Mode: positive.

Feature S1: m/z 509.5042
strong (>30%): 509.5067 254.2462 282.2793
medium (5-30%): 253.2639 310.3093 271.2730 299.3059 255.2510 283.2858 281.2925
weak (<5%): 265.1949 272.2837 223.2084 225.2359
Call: Likely formula C32H64N2O2 ([M+H]+, ion C32H65N2O2+). Likely class: Fatty Acyls. Elutes at 9.7 min.
Possible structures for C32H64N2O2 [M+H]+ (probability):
  N-[2-(tetradecanoylamino)ethyl]hexadecanamide, CCCCCCCCCCCCCCCC(=O)NCCNC(=O)CCCCCCCCCCCCC 0.50
  other 0.50
Peak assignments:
  m/z 253.2639 C16H33N2+
  m/z 254.2462 C16H32NO+
  m/z 271.2730 C16H35N2O+
  m/z 281.2925 C18H37N2+
  m/z 282.2793 C18H36NO+
  m/z 299.3059 C18H39N2O+
  m/z 310.3093 C20H40NO+
  m/z 509.5067 precursor

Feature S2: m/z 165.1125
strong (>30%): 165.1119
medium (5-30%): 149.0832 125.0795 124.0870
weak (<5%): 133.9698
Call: The ion is C8H13N4+. Elutes at 9.9 min.
Peak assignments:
  m/z 124.0870 C6H10N3+ (loss of C2H3N)
  m/z 149.0832 C7H9N4+ (loss of CH4)
  m/z 165.1119 precursor

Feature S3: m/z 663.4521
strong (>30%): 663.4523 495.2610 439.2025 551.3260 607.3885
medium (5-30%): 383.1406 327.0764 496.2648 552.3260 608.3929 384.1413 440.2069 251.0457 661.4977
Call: The ion is C42H64O4P+. Likely class: Organic phosphoric acids and derivatives. Elutes at 9.2 min.
Peak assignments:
  m/z 251.0457 C12H12O4P+
  m/z 327.0764 C18H16O4P+
  m/z 383.1406 C22H24O4P+
  m/z 439.2025 C26H32O4P+
  m/z 495.2610 C30H40O4P+
  m/z 551.3260 C34H48O4P+
  m/z 607.3885 C38H56O4P+ (loss of C4H8)
  m/z 663.4523 precursor

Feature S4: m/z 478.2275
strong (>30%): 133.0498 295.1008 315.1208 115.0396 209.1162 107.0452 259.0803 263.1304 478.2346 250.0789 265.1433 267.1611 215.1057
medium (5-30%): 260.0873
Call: The ion is C21H36NO11+. Elutes at 2.6 min.
Peak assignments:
  m/z 115.0396 C5H7O3+
  m/z 133.0498 C5H9O4+
  m/z 209.1162 C12H17O3+
  m/z 215.1057 C14H15O2+
  m/z 259.0803 C11H15O7+
  m/z 265.1433 C15H21O4+
  m/z 295.1008 C11H19O9+
  m/z 315.1208 C18H19O5+

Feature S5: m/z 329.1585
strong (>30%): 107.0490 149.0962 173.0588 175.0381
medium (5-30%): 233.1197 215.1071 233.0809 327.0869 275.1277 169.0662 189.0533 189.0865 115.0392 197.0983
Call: The ion is C16H25O7+. May be an in-source fragment. Elutes at 2.5 min.
Peak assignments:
  m/z 107.0490 C7H7O+
  m/z 115.0392 C5H7O3+
  m/z 149.0962 C10H13O+
  m/z 173.0588 C11H9O2+
  m/z 175.0381 C10H7O3+
  m/z 215.1071 C14H15O2+
  m/z 233.0809 C13H13O4+ (loss of C3H12O3)
  m/z 275.1277 C16H19O4+ (loss of 3 H2O)

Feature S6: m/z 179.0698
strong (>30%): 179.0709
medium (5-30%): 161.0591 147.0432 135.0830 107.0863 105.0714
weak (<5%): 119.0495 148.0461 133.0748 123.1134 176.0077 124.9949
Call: Likely formula C10H10O3 ([M+H]+, ion C10H11O3+). Elutes at 3.0 min.
Possible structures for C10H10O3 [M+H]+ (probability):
  Coniferyl aldehyde, COc1cc(C=CC=O)ccc1O 0.29
  3-(3-hydroxy-4-methoxyphenyl)prop-2-enal, COc1ccc(C=CC=O)cc1O 0.09
  3-(2-hydroxy-3-methoxyphenyl)prop-2-enal, COc1cccc(C=CC=O)c1O 0.06
  other 0.56
Peak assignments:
  m/z 107.0863 C8H11+ (loss of C2O3)
  m/z 119.0495 C8H7O+ (loss of C2H4O2)
  m/z 147.0432 C9H7O2+ (loss of CH4O)
  m/z 161.0591 C10H9O2+ (loss of H2O)
  m/z 179.0709 precursor

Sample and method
Organism: Homo sapiens
Instrument: maXis
Preparation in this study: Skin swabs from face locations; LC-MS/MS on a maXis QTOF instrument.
Treatment: Colgate facial cleanser
Time: day 1, 8 hours after first use
Material: facial skin swab
Data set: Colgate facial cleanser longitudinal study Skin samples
Keywords: Facial cleanser, skin, temporal
